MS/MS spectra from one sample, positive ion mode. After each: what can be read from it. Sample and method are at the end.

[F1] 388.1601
119.034,100 [C4H7O4+] 91.055,60 [C7H7+] 101.024,43 [C4H5O3+]
127.039,22 [C6H7O3+] 97.029,18 [C5H5O2+] 85.029,15 [C4H5O2+]
69.034,13 [C4H5O+] 109.029,13 [C6H5O2+] 81.034,11 [C5H5O+]
245.066,9 [C10H13O7+] 57.034,9 [C3H5O+] 137.060,7 [C8H9O2+]
145.050,7 [C6H9O4+] 173.045,5 [C7H9O5+] 99.045,5 [C5H7O2+]
69.943,4 138.063,4 181.049,4
131.034,3 53.039,3 167.071,3
65.039,2 151.039,2 191.071,2
68.998,2 153.055,2 227.056,2
182.053,2
What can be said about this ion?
C17H26NO9+; most likely C17H22O9 as [M+NH4]+. No structure assigned. Likely class: Organooxygen compounds. Estimated probability 0.99. Energy setting: 27.5.
Possible structures for C17H22O9 [M+NH4]+ (probability): COC(=O)CC(=O)OCC1OC(OCc2ccccc2)C(O)C(O)C1O (in silico), p=0.15; other, p=0.85

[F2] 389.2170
209.154,100 [C13H21O2+] 191.143,94 [C13H19O+] 149.096,71 [C10H13O+]
107.086,50 [C8H11+] 163.148,43 [C12H19+] 151.112,31 [C10H15O+]
95.086,29 [C7H11+] 70.901,27 135.081,23 [C9H11O+]
123.081,23 [C8H11O+] 93.070,22 [C7H9+] 99.081,21 [C6H11O+]
173.134,21 121.101,21 [C9H13+] 109.102,21 [C8H13+]
133.102,21 [C10H13+] 149.133,20 [C11H17+] 70.904,19
91.055,18 [C7H7+] 121.065,15 [C8H9O+] 81.070,15 [C6H9+]
109.065,15 [C7H9O+] 139.083,14 237.294,14
217.274,13 351.291,13 85.065,13 [C5H9O+]
135.117,13 [C10H15+]
What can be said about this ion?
C19H33O8+; most likely C19H32O8 as [M+H]+. No structure assigned. Likely class: Fatty Acyls. Estimated probability 0.95. Energy setting: 27.5.

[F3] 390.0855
124.022,100 [C6H6NS+] 142.032,56 [C6H8NOS+] 97.011,35 [C5H5S+]
147.044,11 [C9H7O2+] 85.029,7 [C4H5O2+] 81.034,5 [C5H5O+]
119.050,5 [C8H7O+] 127.039,5 [C6H7O3+] 69.034,4 [C4H5O+]
70.066,4 [C4H8N+] 244.119,4 109.029,4
100.076,3 53.039,3 72.082,3
91.055,3 87.008,2 372.240,2
105.019,2
Annotation?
Ion formula C15H20NO9S+; adduct and structure open. Estimated probability 0.91. Energy setting: 27.5.

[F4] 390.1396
124.076,100 [C7H10NO+] 96.081,17 [C6H10N+] 137.060,13 [C8H9O2+]
344.150,10 298.144,7 81.058,5
79.055,4 [C6H7+] 81.071,3 106.066,3
235.075,2 295.096,2 326.138,2
Annotation?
Ion formula C16H24NO10+; adduct and structure open. Estimated probability 0.95. Energy setting: 27.5.

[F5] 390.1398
124.040,100 [C6H6NO2+] 106.029,56 [C6H4NO+] 268.082,46 [C12H14NO6+]
250.071,17 81.034,15 [C5H5O+] 78.035,13 [C5H4N+]
69.034,10 [C4H5O+] 109.029,9 [C6H5O2+] 85.029,9 [C4H5O2+]
127.039,6 [C6H7O3+] 97.029,5 [C5H5O2+] 96.045,4 [C5H6NO+]
390.139,4 [C16H24NO10+ (precursor)] 232.061,4 99.045,3
124.076,3 53.039,3 70.066,2
72.082,2 80.050,2 84.045,2
84.081,2
Identity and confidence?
C16H24NO10+; most likely C16H23NO10 as [M+H]+. No structure assigned. Estimated probability 0.98. Energy setting: 27.5.
Possible structures for C16H23NO10 [M+H]+ (probability): O=C(OCC1OC(OCC(O)C(O)CO)C(O)C(O)C1O)c1cccnc1 (in silico), p=0.22; other, p=0.78

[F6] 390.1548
390.155,100 [C20H24NO7+ (precursor)] 176.107,70 [C11H14NO+] 222.113,65 [C12H16NO3+]
326.139,51 [C19H20NO4+ loss of CH2O2 + H2O] 153.055,50 [C8H9O3+] 124.076,45 [C7H10NO+]
344.150,43 [C19H22NO5+ loss of CH2O2] 227.070,36 [C14H11O3+] 149.060,35 [C9H9O2+]
151.039,31 [C8H7O3+] 330.134,29 [C18H20NO5+ loss of C2H4O2] 145.065,26 [C10H9O+]
191.070,25 [C11H11O3+] 372.145,24 [C20H22NO6+ loss of H2O] 195.065,18 [C10H11O4+]
142.086,18 [C7H12NO2+] 70.066,18 [C4H8N+] 253.087,16 [C16H13O3+]
177.055,16 [C10H9O3+] 125.060,16 [C7H9O2+] 171.044,14 [C11H7O2+]
84.082,13 [C5H10N+] 147.044,13 [C9H7O2+] 243.101,12
137.060,12 [C8H9O2+] 221.059,12 299.091,12
117.070,12 [C9H9+]
Identity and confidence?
C20H24NO7+; most likely C20H23NO7 as [M+H]+. No structure assigned. Estimated probability 0.85. Energy setting: 27.5.

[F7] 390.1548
124.076,100 [C7H10NO+] 137.060,39 [C8H9O2+] 390.155,31 [C20H24NO7+ (precursor)]
344.149,29 [C19H22NO5+ loss of CH2O2] 298.144,22 [C18H20NO3+ loss of C2H4O4] 96.081,17 [C6H10N+]
235.076,7 295.097,6 [C18H15O4+ loss of C2H9NO3] 81.058,5
153.055,5 [C8H9O3+] 174.091,5 [C11H12NO+] 79.055,5 [C6H7+]
326.139,4 [C19H20NO4+ loss of CH2O2 + H2O] 207.081,4 81.071,3
267.101,3 91.055,3 106.066,3
86.097,3 119.050,3 313.108,3
70.066,3 72.082,2 372.146,2
145.066,2 190.088,2 271.097,2
122.036,2
What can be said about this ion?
C20H24NO7+; most likely C20H23NO7 as [M+H]+. No structure assigned. Estimated probability 0.84. Energy setting: 27.5.

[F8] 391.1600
149.024,100 [C8H5O3+] 143.107,68 [C8H15O2+] 125.097,62 [C8H13O+]
85.029,41 [C4H5O2+] 107.086,35 [C8H11+] 95.050,28 [C6H7O+]
81.034,28 [C5H5O+] 71.050,28 [C4H7O+] 127.039,26 [C6H7O3+]
67.055,21 [C5H7+] 109.029,19 [C6H5O2+] 81.071,19 [C6H9+]
72.082,18 105.070,18 [C8H9+] 96.081,17
69.034,17 [C4H5O+] 167.106,17 [C10H15O2+] 93.070,17 [C7H9+]
97.029,15 [C5H5O2+] 91.055,14 [C7H7+] 109.102,14 [C8H13+]
95.086,13 [C7H11+] 87.008,13 [C3H3O3+] 83.050,13 [C5H7O+]
105.019,13 [C3H5O4+] 119.086,12 [C9H11+] 97.101,12 [C7H13+]
79.055,11 [C6H7+]
Annotation?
Ion formula C17H27O10+; adduct and structure open. Estimated probability 0.99. Energy setting: 27.5.

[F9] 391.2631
391.263,100 [C27H35O2+ (precursor)] 105.070,68 [C8H9+] 119.086,50 [C9H11+]
95.050,47 [C6H7O+] 93.070,44 [C7H9+] 81.071,42 [C6H9+]
91.055,41 [C7H7+] 145.101,41 [C11H13+] 149.023,38
157.101,35 [C12H13+] 143.086,34 [C11H11+] 79.055,33 [C6H7+]
107.086,29 [C8H11+] 95.086,26 [C7H11+] 131.086,25 [C10H11+]
121.101,24 [C9H13+] 169.101,24 [C13H13+] 183.117,22 [C14H15+]
207.116,22 197.133,21 [C15H17+] 181.101,21 [C14H13+]
195.117,20 [C15H15+] 67.055,19 [C5H7+] 159.117,19 [C12H15+]
373.253,18 [C27H33O+ loss of H2O] 133.101,18 [C10H13+] 117.070,18 [C9H9+]
171.117,17 [C13H15+]
Best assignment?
Tentative composition C27H35O2+. Estimated probability 0.81. Energy setting: 27.5.

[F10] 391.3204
127.039,100 [C6H7O3+] 69.071,33 [C5H9+] 109.029,30 [C6H5O2+]
83.086,20 [C6H11+] 183.102,19 [C10H15O3+] 391.321,18 [C25H43O3+ (precursor)]
55.055,14 [C4H7+] 97.102,14 [C7H13+] 57.071,13 [C4H9+]
81.034,12 [C5H5O+] 55.019,11 [C3H3O+] 71.086,11 [C5H11+]
115.039,9 [C5H7O3+] 197.117,9 [C11H17O3+] 253.180,9 [C15H25O3+]
195.102,7 [C11H15O3+] 109.102,7 [C8H13+] 85.102,7 [C6H13+]
111.117,7 [C8H15+] 141.055,6 [C7H9O3+] 95.086,5 [C7H11+]
169.087,5 [C9H13O3+] 239.164,5 [C14H23O3+] 265.179,5
57.034,5 [C3H5O+] 251.165,5 [C15H23O3+] 211.133,5 [C12H19O3+]
53.039,4 [C4H5+]
What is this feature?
Ion formula C25H43O3+; adduct and structure open. Estimated probability 0.92. Energy setting: 27.5.

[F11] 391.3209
127.039,100 [C6H7O3+] 69.071,47 [C5H9+] 83.086,33 [C6H11+]
57.071,29 [C4H9+] 55.055,23 [C4H7+] 71.086,20 [C5H11+]
109.029,19 [C6H5O2+] 97.102,18 [C7H13+] 81.071,17 [C6H9+]
391.319,15 [C25H43O3+ (precursor)] 95.086,14 [C7H11+] 195.102,13 [C11H15O3+]
55.019,13 [C3H3O+] 183.102,13 [C10H15O3+] 149.023,12
81.034,11 [C5H5O+] 93.070,11 [C7H9+] 111.117,10 [C8H15+]
177.091,10 [C11H13O2+] 373.311,10 [C25H41O2+ loss of H2O] 109.102,10 [C8H13+]
107.086,10 [C8H11+] 85.102,9 [C6H13+] 67.055,9 [C5H7+]
169.086,9 [C9H13O3+] 125.024,7 [C6H5O3+] 121.101,7 [C9H13+]
115.039,7 [C5H7O3+]
Identity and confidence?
Ion formula C25H43O3+; adduct and structure open. Estimated probability 0.92. Energy setting: 27.5.

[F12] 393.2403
155.010,100 [C3H8O5P+] 98.985,68 [H4O4P+] 57.071,36 [C4H9+]
71.086,29 [C5H11+] 95.086,28 [C7H11+] 81.071,20 [C6H9+]
67.055,16 [C5H7+] 85.102,15 [C6H13+] 83.086,14 [C6H11+]
109.102,13 [C8H13+] 69.071,11 [C5H9+] 239.237,7 [C16H31O+]
123.117,7 [C9H15+] 55.055,5 [C4H7+] 97.102,5 [C7H13+]
107.086,4 93.070,4 57.034,4
121.101,4 105.070,3 119.086,3
91.055,3 137.133,3 95.050,2
133.101,2 111.117,2
Best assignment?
Ion formula C19H38O6P+; adduct and structure open. Likely class: Glycerophospholipids. Estimated probability 1.00. Energy setting: 27.5.
Possible structures for C19H37O6P [M+H]+ (probability): CPA(16:0/0:0), CCCCCCCCCCCCCCCC(=O)OCC1COP(=O)(O)O1, p=0.30; other, p=0.70

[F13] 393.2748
133.061,100 [C4H9N2O3+] 87.056,73 [C3H7N2O+] 88.040,70 [C3H6NO2+]
81.071,32 [C6H9+] 74.024,26 [C2H4NO2+] 67.055,25 [C5H7+]
95.086,24 [C7H11+] 93.071,19 [C7H9+] 79.055,16 [C6H7+]
70.030,16 [C3H4NO+] 109.102,15 [C8H13+] 107.086,9 [C8H11+]
376.247,9 116.035,9 [C4H6NO3+] 121.102,8 [C9H13+]
105.070,8 [C8H9+] 261.221,8 [C18H29O+] 91.055,7 [C7H7+]
119.086,7 [C9H11+] 123.117,7 [C9H15+] 69.071,6 [C5H9+]
149.133,6 [C11H17+] 55.055,5 [C4H7+] 135.117,5 [C10H15+]
131.085,5 [C10H11+] 147.117,4 [C11H15+] 145.101,4 [C11H13+]
133.101,4
Best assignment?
C22H37N2O4+; most likely C22H36N2O4 as [M+H]+. No structure assigned. Likely class: Carboxylic acids and derivatives. Estimated probability 0.98. Energy setting: 27.5.

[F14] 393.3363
127.039,100 [C6H7O3+] 109.029,36 [C6H5O2+] 57.071,22 [C4H9+]
393.336,19 [C25H45O3+ (precursor)] 71.086,19 [C5H11+] 81.034,15 [C5H5O+]
55.019,12 [C3H3O+] 85.102,10 [C6H13+] 115.039,9 [C5H7O3+]
253.180,9 [C15H25O3+] 267.196,9 [C16H27O3+] 183.102,9 [C10H15O3+]
281.211,8 [C17H29O3+] 197.117,7 [C11H17O3+] 239.164,7 [C14H23O3+]
53.039,6 [C4H5+] 295.226,6 309.242,6 [C19H33O3+ loss of C6H12]
225.149,6 [C13H21O3+] 57.034,5 [C3H5O+] 69.071,5 [C5H9+]
141.055,5 [C7H9O3+] 337.274,5 [C21H37O3+ loss of C4H8] 323.259,5 [C20H35O3+ loss of C5H10]
169.086,4 [C9H13O3+] 211.134,4 [C12H19O3+] 83.086,3
55.055,3
Best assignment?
Ion formula C25H45O3+; adduct and structure open. Estimated probability 0.99. Energy setting: 27.5.

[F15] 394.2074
137.060,100 [C8H9O2+] 197.117,67 [C11H17O3+] 179.107,45 [C11H15O2+]
81.071,15 [C6H9+] 72.081,13 70.066,10
120.081,10 109.065,8 [C7H9O+] 86.097,8
125.060,6 [C7H9O2+] 85.029,5 [C4H5O2+] 127.039,5 [C6H7O3+]
55.019,4 [C3H3O+] 84.081,4 147.044,4
69.034,3 84.045,3 133.101,3
161.097,3 166.086,3 137.096,3
99.045,2 109.101,2 81.034,2
87.008,2 97.029,2 105.070,2
201.123,2
Annotation?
C17H32NO9+; most likely C17H28O9 as [M+NH4]+. No structure assigned. Estimated probability 0.95. Energy setting: 27.5.

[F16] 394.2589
156.102,100 [C8H14NO2+] 394.259,56 [C22H36NO5+ (precursor)] 96.081,52 [C6H10N+]
86.061,34 [C4H8NO+] 348.217,25 [C20H30NO4+ loss of C2H6O] 71.050,17 [C4H7O+]
70.066,10 [C4H8N+] 110.060,10 [C6H8NO+] 100.076,10 [C5H10NO+]
69.034,9 [C4H5O+] 57.034,9 [C3H5O+] 81.034,7 [C5H5O+]
53.040,5 [C4H5+] 98.061,5 [C5H8NO+] 82.066,5 [C5H8N+]
81.071,4 [C6H9+] 67.055,4 [C5H7+] 110.097,4
93.070,4 136.076,4 79.055,3
138.092,3 72.081,3 99.069,3
318.207,3 95.086,3 68.050,3
320.221,3
Best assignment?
Ion formula C22H36NO5+; adduct and structure open. Estimated probability 0.99. Energy setting: 27.5.

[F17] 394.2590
156.102,100 [C8H14NO2+] 96.081,59 [C6H10N+] 394.259,42 [C22H36NO5+ (precursor)]
86.061,36 [C4H8NO+] 348.217,15 [C20H30NO4+ loss of C2H6O] 100.076,11 [C5H10NO+]
69.034,11 [C4H5O+] 70.066,11 [C4H8N+] 57.034,10 [C3H5O+]
71.050,10 [C4H7O+] 110.061,8 [C6H8NO+] 53.040,6 [C4H5+]
82.066,5 [C5H8N+] 81.071,4 [C6H9+] 98.061,4 [C5H8NO+]
136.076,4 68.050,4 138.091,4
93.070,3 67.055,3 81.034,3
99.068,2 110.097,2 157.105,2
318.207,2 72.082,2
Annotation?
Ion formula C22H36NO5+; adduct and structure open. Estimated probability 0.99. Energy setting: 27.5.

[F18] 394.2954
70.066,100 [C4H8N+] 116.071,85 [C5H10NO2+] 134.081,14 [C5H12NO3+]
88.076,11 [C4H10NO+] 71.050,9 [C4H7O+] 93.070,2
Which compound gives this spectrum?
Ion formula C23H40NO4+; adduct and structure open. Likely class: Carboxylic acids and derivatives. Estimated probability 1.00. Energy setting: 27.5.

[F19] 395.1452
395.145,100 [C18H23N2O8+ (precursor)] 271.108,30 [C15H15N2O3+] 377.134,22
359.124,14 [C18H19N2O6+ loss of 2 H2O] 215.119,11 [C13H15N2O+] 313.119,8 [C17H17N2O4+ loss of CH6O4]
297.123,8 [C17H17N2O3+ loss of CH6O5] 341.114,8 [C18H17N2O5+ loss of 3 H2O] 243.113,7 [C14H15N2O2+]
253.098,7 [C15H13N2O2+] 225.102,6 [C14H13N2O+] 315.134,6 [C17H19N2O4+ loss of CH4O4]
285.123,6 [C16H17N2O3+] 257.092,6 [C14H13N2O3+] 269.129,5 [C16H17N2O2+]
213.103,5 [C13H13N2O+] 242.105,5 [C14H14N2O2+•] 259.108,5 [C14H15N2O3+]
97.029,4 [C5H5O2+] 241.134,4 [C15H17N2O+] 275.104,4 [C14H15N2O4+]
239.082,4 123.056,4 [C6H7N2O+] 241.098,4 [C14H13N2O2+]
331.130,4 [C17H19N2O5+ loss of CH2O2 + H2O] 287.139,3 [C16H19N2O3+] 263.103,3 [C13H15N2O4+]
200.094,3 [C12H12N2O+•]
Best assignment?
C18H23N2O8+; most likely C18H22N2O8 as [M+H]+. No structure assigned. Estimated probability 0.93. Energy setting: 27.5.

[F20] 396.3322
71.086,100 [C5H11+] 85.102,60 [C6H13+] 89.060,50 [C4H9O2+]
57.071,48 [C4H9+] 133.086,24 [C6H13O3+] 177.112,19 [C8H17O4+]
195.123,18 [C8H19O5+] 59.050,15 [C3H7O+] 185.190,11 [C12H25O+]
239.150,10 [C10H23O6+] 127.148,9 [C9H19+] 379.305,9
103.076,5 [C5H11O2+] 81.071,4 [C6H9+] 119.086,4 [C9H11+]
72.082,3 67.055,3 69.071,3
55.055,2 284.922,2 79.055,2
91.055,2
Which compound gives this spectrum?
C20H46NO6+; most likely C20H42O6 as [M+NH4]+. No structure assigned. Likely class: Organooxygen compounds. Estimated probability 0.99. Energy setting: 27.5.
Possible structures for C20H42O6 [M+NH4]+ (probability): 2-[2-[2-[2-(2-decoxyethoxy)ethoxy]ethoxy]ethoxy]ethanol, CCCCCCCCCCOCCOCCOCCOCCOCCO, p=0.11; CCCCCCCCCOCCCOCCOCCOCCOCCO (in silico), p=0.04; CCCCCCC(C)CCOCCOCCOCCOCCOCCO, p=0.03; other, p=0.82

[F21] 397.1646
153.055,100 [C8H9O3+] 231.102,41 [C14H15O3+] 138.031,12 [C7H6O3+•]
397.166,11 [C23H25O6+ (precursor)] 143.086,8 [C11H11+] 147.044,6 [C9H7O2+]
142.078,6 213.091,6 [C14H13O2+] 91.055,5 [C7H7+]
157.101,5 [C12H13+] 119.049,4 [C8H7O+] 85.029,4 [C4H5O2+]
159.080,4 [C11H11O+] 105.070,3 179.070,3
119.086,3 79.055,3 185.096,3
129.070,3 189.091,3 117.070,2
203.107,2 171.081,2 93.070,2
167.086,2
What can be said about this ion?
Tentative composition C23H25O6+. Estimated probability 0.88. Energy setting: 27.5.

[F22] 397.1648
153.055,100 [C8H9O3+] 231.102,43 [C14H15O3+] 138.031,11 [C7H6O3+•]
397.166,10 [C23H25O6+ (precursor)] 143.086,8 [C11H11+] 147.044,7 [C9H7O2+]
213.091,6 [C14H13O2+] 142.078,5 91.055,5 [C7H7+]
157.101,5 [C12H13+] 119.049,5 [C8H7O+] 159.081,4
185.096,3 105.070,3 119.086,3
85.029,3 79.055,3 171.080,3
179.070,3 129.070,2 131.086,2
What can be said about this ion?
Tentative composition C23H25O6+. Estimated probability 0.88. Energy setting: 27.5.

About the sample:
Study organism: Pterocarpus macrocarpus
Mass spectrometer: Q Exactive
Title: Reference metabolome of Pterocarpus macrocarpus, several tissues, redundant spectra removed
